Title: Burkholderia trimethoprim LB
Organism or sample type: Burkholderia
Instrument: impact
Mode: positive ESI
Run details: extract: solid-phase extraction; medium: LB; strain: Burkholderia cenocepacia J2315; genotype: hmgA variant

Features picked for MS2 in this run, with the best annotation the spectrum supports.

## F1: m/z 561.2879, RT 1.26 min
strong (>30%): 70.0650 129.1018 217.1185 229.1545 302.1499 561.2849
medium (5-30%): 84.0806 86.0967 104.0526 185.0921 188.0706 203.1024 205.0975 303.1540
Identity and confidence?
Ion C27H41N6O5S+, likely [M+H]+ of C27H40N6O5S; structure open. Confidence 0.93.
Peaks: m/z 70.0650 C4H8N+ | m/z 84.0806 C5H10N+ | m/z 86.0967 C5H12N+ | m/z 104.0526 C4H10NS+ | m/z 129.1018 C6H13N2O+ | m/z 185.0921 C8H13N2O3+ | m/z 188.0706 C11H10NO2+ | m/z 203.1024 C8H15N2O4+ | m/z 205.0975 C11H13N2O2+ | m/z 229.1545 C11H21N2O3+ | m/z 561.2849 precursor
Candidates for C27H40N6O5S [M+H]+, with the chance of each: CSCCC(N)C(=O)NC(CCCCN)C(=O)N1CCCC1C(=O)NC(Cc1c[nH]c2ccccc12)C(=O)O (in silico) 0.20 | not listed 0.80

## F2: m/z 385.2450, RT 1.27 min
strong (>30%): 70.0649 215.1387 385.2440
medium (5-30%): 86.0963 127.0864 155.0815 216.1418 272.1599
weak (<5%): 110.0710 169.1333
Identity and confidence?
The ion is C18H33N4O5+. Likely class: Polypeptides. Confidence 1.00.
Peaks: m/z 70.0649 C4H8N+ | m/z 86.0963 C5H12N+ | m/z 110.0710 C5H8N3+ | m/z 127.0864 C6H11N2O+ | m/z 155.0815 C7H11N2O2+ | m/z 169.1333 C9H17N2O+ | m/z 215.1387 C10H19N2O3+ | m/z 272.1599 C12H22N3O4+ | m/z 385.2440 precursor

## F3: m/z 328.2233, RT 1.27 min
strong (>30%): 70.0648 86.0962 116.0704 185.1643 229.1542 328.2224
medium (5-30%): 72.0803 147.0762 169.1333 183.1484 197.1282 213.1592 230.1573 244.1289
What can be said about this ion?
The ion is C16H30N3O4+. Likely class: Carboxylic acids and derivatives. Confidence 1.00.
Peaks: m/z 70.0648 C4H8N+ | m/z 72.0803 C4H10N+ | m/z 86.0962 C5H12N+ | m/z 116.0704 C5H10NO2+ | m/z 147.0762 C5H11N2O3+ | m/z 169.1333 C9H17N2O+ | m/z 183.1484 C10H19N2O+ | m/z 185.1643 C10H21N2O+ | m/z 197.1282 C10H17N2O2+ | m/z 213.1592 C11H21N2O2+ | m/z 229.1542 C11H21N2O3+ | m/z 244.1289 C10H18N3O4+ | m/z 328.2224 precursor

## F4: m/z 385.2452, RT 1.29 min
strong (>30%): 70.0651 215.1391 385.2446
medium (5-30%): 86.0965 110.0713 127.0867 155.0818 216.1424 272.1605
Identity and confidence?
The ion is C18H33N4O5+. Likely class: Polypeptides. Confidence 1.00.
Peaks: m/z 70.0651 C4H8N+ | m/z 86.0965 C5H12N+ | m/z 110.0713 C5H8N3+ | m/z 127.0867 C6H11N2O+ | m/z 155.0818 C7H11N2O2+ | m/z 215.1391 C10H19N2O3+ | m/z 272.1605 C12H22N3O4+ | m/z 385.2446 precursor

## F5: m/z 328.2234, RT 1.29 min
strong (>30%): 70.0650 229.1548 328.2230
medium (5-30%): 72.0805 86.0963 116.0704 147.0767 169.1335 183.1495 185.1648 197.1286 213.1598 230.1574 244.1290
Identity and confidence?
The ion is C16H30N3O4+. Likely class: Carboxylic acids and derivatives. Confidence 1.00.
Peaks: m/z 70.0650 C4H8N+ | m/z 72.0805 C4H10N+ | m/z 86.0963 C5H12N+ | m/z 116.0704 C5H10NO2+ | m/z 147.0767 C5H11N2O3+ | m/z 169.1335 C9H17N2O+ | m/z 183.1495 C10H19N2O+ | m/z 185.1648 C10H21N2O+ | m/z 197.1286 C10H17N2O2+ | m/z 213.1598 C11H21N2O2+ | m/z 229.1548 C11H21N2O3+ | m/z 244.1290 C10H18N3O4+ | m/z 328.2230 precursor
